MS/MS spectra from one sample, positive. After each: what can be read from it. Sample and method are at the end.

Scan(spectrum="F1", precMz=626.3282, charge="1+", msms=[(116.0694, 16, "C5H10NO2+"), (160.0496, 14, "C8H6N3O+"), (178.0602, 60, "C8H8N3O2+"), (183.1484, 41, "C10H19N2O+"), (188.0448, 15, "C9H6N3O2+"), (206.0551, 53, "C9H8N3O3+"), (207.0578, 6), (211.1434, 59, "C11H19N2O2+"), (229.1528, 12, "C11H21N2O3+"), (273.1337, 100), (274.1362, 16), (301.1286, 54), (302.1319, 8), (326.2062, 76), (327.2090, 15), (398.1809, 69, "C20H24N5O4+"), (399.1839, 15), (511.2643, 17)])
Interpretation: Likely formula C31H43N7O7 ([M+H]+, ion C31H44N7O7+). Confidence 0.96. RT = 3.1 min

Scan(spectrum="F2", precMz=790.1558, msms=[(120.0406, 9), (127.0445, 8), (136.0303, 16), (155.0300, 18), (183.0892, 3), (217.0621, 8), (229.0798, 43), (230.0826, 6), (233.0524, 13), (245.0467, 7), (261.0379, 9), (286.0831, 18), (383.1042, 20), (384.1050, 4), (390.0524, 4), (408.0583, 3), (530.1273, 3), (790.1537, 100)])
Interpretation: No confident match or formula. RT = 2.7 min

Scan(spectrum="F3", precMz=318.2021, charge="1+", msms=[(84.0425, 9, "C4H6NO+"), (84.0808, 14, "C5H10N+"), (86.0949, 50, "C5H12N+"), (116.0697, 8, "C5H10NO2+"), (128.1068, 10, "C7H14NO+"), (130.0596, 12, "C4H8N3O2+"), (130.0862, 8, "C6H12NO2+"), (136.0717, 22, "C3H10N3O3+"), (142.0860, 9, "C7H12NO2+"), (148.0596, 11, "C5H10NO4+"), (159.1135, 11, "C7H15N2O2+"), (173.1276, 100, "C8H17N2O2+"), (174.1319, 14), (201.1244, 43), (202.1226, 11, "C13H16NO+"), (231.1728, 13), (253.1648, 12), (255.1171, 8)])
Interpretation: Likely formula C14H27N3O5 ([M+H]+, ion C14H28N3O5+). Class: Carboxylic acids and derivatives. Confidence 0.95. RT = 1.8 min.
Possible structures for C14H27N3O5 [M+H]+ (probability): 0.19 Ser-Leu-Val, CC(C)CC(NC(=O)C(N)CO)C(=O)NC(C(=O)O)C(C)C; 0.11 Ser-Ile-Val, CCC(C)C(NC(=O)C(N)CO)C(=O)NC(C(=O)O)C(C)C; 0.70 other

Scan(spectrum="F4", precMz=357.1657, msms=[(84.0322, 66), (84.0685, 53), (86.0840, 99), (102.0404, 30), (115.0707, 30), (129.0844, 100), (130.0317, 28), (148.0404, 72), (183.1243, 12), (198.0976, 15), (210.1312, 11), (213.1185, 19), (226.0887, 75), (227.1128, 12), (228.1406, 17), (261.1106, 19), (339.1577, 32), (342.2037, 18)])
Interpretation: Unassigned. RT = 2.2 min

Scan(spectrum="F5", precMz=191.1634, charge="1+", msms=[(77.0588, 14, "C3H9O2+"), (99.0782, 5), (115.1097, 100, "C7H15O+ loss of C3H8O2"), (116.1134, 5), (117.0889, 13, "C6H13O2+ loss of C4H10O"), (173.1537, 6, "C10H21O2+ loss of H2O"), (191.1649, 7, "C10H23O3+ precursor")])
Interpretation: Likely formula C10H22O3 ([M+H]+, ion C10H23O3+). Class: Organooxygen compounds. Confidence 0.98. RT = 3.1 min.
Possible structures for C10H22O3 [M+H]+ (probability): 0.30 1-(1-butoxypropan-2-yloxy)propan-2-ol, CCCCOCC(C)OCC(C)O; 0.70 other

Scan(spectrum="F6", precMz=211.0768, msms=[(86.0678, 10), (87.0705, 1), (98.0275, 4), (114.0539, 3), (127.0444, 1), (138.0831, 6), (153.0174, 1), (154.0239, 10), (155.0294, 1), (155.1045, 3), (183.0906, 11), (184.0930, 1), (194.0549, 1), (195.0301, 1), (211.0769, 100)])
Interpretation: Unknown. RT = 2.4 min

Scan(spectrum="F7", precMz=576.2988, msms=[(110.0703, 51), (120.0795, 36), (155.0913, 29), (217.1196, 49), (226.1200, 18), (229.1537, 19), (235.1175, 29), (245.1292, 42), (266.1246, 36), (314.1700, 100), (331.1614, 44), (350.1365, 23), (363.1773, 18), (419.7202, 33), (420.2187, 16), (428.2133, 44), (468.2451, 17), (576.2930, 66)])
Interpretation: No confident match or formula. RT = 2.0 min

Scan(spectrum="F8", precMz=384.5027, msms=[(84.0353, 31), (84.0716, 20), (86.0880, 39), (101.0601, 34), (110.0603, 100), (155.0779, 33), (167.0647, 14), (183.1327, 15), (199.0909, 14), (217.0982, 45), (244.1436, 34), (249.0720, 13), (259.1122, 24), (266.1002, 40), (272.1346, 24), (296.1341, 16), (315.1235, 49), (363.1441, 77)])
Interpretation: Unassigned. RT = 2.2 min

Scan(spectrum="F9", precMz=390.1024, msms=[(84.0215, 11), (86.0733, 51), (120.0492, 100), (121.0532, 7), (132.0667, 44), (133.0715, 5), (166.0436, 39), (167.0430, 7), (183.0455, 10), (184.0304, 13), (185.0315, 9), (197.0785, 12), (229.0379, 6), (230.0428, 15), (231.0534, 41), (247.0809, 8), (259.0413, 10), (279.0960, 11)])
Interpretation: No confident match or formula. RT = 2.8 min

Scan(spectrum="F10", precMz=165.1013, charge="1+", msms=[(84.9579, 2), (120.0837, 2), (121.0733, 1), (122.0823, 26), (123.0918, 23, "C7H11N2+ loss of C2H2O"), (124.0950, 3), (139.1202, 3), (143.9941, 2), (145.0734, 1), (147.0902, 4, "C9H11N2+ loss of H2O"), (165.1015, 100, "C9H13N2O+ precursor")])
Interpretation: Likely formula C9H12N2O ([M+H]+, ion C9H13N2O+). Confidence 0.98. RT = 1.9 min

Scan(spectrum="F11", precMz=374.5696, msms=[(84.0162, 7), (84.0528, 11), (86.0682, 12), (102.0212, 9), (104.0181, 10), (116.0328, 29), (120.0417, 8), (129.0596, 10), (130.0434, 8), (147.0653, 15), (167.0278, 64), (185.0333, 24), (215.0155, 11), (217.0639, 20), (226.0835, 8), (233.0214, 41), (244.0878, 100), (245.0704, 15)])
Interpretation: No annotation. RT = 2.4 min

Scan(spectrum="F12", precMz=447.2269, charge="1+", msms=[(86.0949, 45, "C5H12N+"), (104.0516, 28, "C4H10NS+"), (110.0707, 31, "C5H8N3+"), (116.0692, 25, "C5H10NO2+"), (129.1013, 11, "C6H13N2O+"), (181.0966, 15, "C9H13N2O2+"), (183.1484, 32, "C10H19N2O+"), (201.1060, 25, "C9H17N2OS+"), (211.1441, 28, "C11H19N2O2+"), (219.1346, 15), (229.0999, 38), (316.1865, 78, "C14H26N3O5+"), (317.1875, 12), (342.1826, 56), (379.6869, 43), (393.6812, 21), (419.7168, 11), (447.2242, 100, "C19H35N4O6S+ precursor")])
Interpretation: Likely formula C19H34N4O6S ([M+H]+, ion C19H35N4O6S+). Confidence 0.97. RT = 2.0 min.
Possible structures for C19H34N4O6S [M+H]+ (probability): 0.08 CSCCC(N)C(=O)N1CCCC1C(=O)NC(CC(C)C)C(=O)NC(CO)C(=O)O (in silico); 0.07 CCC(C)C(NC(=O)C1CCCN1C(=O)C(N)CCSC)C(=O)NC(CO)C(=O)O (in silico); 0.85 other

Scan(spectrum="F13", precMz=165.1018, charge="1+", msms=[(120.0813, 2, "C8H10N+ loss of CH3NO"), (121.0751, 3, "C7H9N2+ loss of C2H4O"), (122.0835, 24), (123.0899, 15, "C7H11N2+ loss of C2H2O"), (124.0931, 1), (132.0722, 1), (147.0943, 3), (149.1051, 1), (165.1014, 100, "C9H13N2O+ precursor")])
Interpretation: Likely formula C9H12N2O ([M+H]+, ion C9H13N2O+). Confidence 0.98. RT = 1.9 min

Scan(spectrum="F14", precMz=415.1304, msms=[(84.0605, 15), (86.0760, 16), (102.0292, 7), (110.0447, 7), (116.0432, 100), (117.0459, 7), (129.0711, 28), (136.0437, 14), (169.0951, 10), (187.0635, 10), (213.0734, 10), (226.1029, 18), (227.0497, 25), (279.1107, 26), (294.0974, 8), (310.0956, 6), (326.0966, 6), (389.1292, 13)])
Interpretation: Not annotated. RT = 2.3 min

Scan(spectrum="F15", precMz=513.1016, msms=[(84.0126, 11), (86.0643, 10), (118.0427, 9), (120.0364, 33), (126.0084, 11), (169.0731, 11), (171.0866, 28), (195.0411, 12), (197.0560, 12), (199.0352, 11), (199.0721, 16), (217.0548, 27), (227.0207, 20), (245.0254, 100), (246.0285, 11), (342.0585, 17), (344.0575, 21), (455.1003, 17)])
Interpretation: No confident match or formula. RT = 2.7 min

Scan(spectrum="F16", precMz=447.2273, charge="1+", msms=[(86.0955, 36, "C5H12N+"), (104.0514, 26, "C4H10NS+"), (110.0703, 32, "C5H8N3+"), (116.0702, 12, "C5H10NO2+"), (183.1509, 27), (201.1062, 19, "C9H17N2OS+"), (211.1412, 25), (219.1334, 11, "C9H19N2O4+"), (229.0996, 36), (316.1869, 46, "C14H26N3O5+"), (342.1846, 33, "C16H28N3O3S+"), (347.6864, 11), (366.2039, 14), (379.6873, 37), (380.1867, 17), (393.6861, 13), (419.7191, 16), (447.2274, 100, "C19H35N4O6S+ precursor")])
Interpretation: Likely formula C19H34N4O6S ([M+H]+, ion C19H35N4O6S+). Confidence 0.97. RT = 1.9 min.
Possible structures for C19H34N4O6S [M+H]+ (probability): 0.08 CSCCC(N)C(=O)N1CCCC1C(=O)NC(CC(C)C)C(=O)NC(CO)C(=O)O (in silico); 0.07 CCC(C)C(NC(=O)C1CCCN1C(=O)C(N)CCSC)C(=O)NC(CO)C(=O)O (in silico); 0.85 other

Scan(spectrum="F17", precMz=411.2616, charge="1+", msms=[(84.0798, 8, "C5H10N+"), (110.0700, 22, "C5H8N3+"), (116.0704, 8, "C5H10NO2+"), (120.0814, 6, "C8H10N+"), (125.0705, 7, "C6H9N2O+"), (129.1007, 7, "C6H13N2O+"), (136.0749, 9, "C8H10NO+"), (147.1115, 5, "C6H15N2O2+"), (181.0962, 11, "C9H13N2O2+"), (213.1239, 100, "C10H17N2O3+"), (214.1272, 6), (229.1003, 13), (244.1661, 12), (338.8475, 22), (339.1800, 12)])
Interpretation: Likely formula C20H34N4O5 ([M+H]+, ion C20H35N4O5+). Confidence 0.93. RT = 1.8 min.
Possible structures for C20H34N4O5 [M+H]+ (probability): 0.20 CC(C)C(N)C(=O)NC(C(=O)N1CCCC1C(=O)N1CCCC1C(=O)O)C(C)C; 0.80 other

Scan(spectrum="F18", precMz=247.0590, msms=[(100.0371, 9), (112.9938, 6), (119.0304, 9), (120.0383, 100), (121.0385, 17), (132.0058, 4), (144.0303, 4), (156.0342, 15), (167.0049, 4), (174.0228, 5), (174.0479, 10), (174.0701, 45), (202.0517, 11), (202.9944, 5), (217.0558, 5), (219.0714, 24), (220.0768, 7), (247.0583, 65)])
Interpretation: Unknown. RT = 2.7 min

Scan(spectrum="F19", precMz=165.1022, charge="1+", msms=[(80.0503, 1, "C5H6N+ loss of C4H7NO"), (120.0795, 1, "C8H10N+ loss of CH3NO"), (121.0743, 3, "C7H9N2+ loss of C2H4O"), (122.0820, 22), (123.0441, 1), (123.0905, 13, "C7H11N2+ loss of C2H2O"), (125.0757, 2), (133.0733, 2), (139.1181, 1), (147.0918, 4, "C9H11N2+ loss of H2O"), (165.1025, 100, "C9H13N2O+ precursor")])
Interpretation: Likely formula C9H12N2O ([M+H]+, ion C9H13N2O+). Confidence 0.97. RT = 1.8 min

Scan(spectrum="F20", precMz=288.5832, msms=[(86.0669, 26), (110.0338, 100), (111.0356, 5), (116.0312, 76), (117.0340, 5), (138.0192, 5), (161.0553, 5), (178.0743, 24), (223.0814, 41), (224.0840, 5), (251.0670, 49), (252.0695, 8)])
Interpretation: No confident match or formula. RT = 2.4 min

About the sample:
Species: Escherichia coli
Acquired on: maXis 4G
Study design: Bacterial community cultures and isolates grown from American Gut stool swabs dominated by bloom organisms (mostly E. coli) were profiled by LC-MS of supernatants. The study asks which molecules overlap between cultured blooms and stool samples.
Extract: solid-phase extraction, methanol eluate
Medium: tryptic soy broth
Material: culture supernatant
Data set: AMG Bloom Attack
Accession: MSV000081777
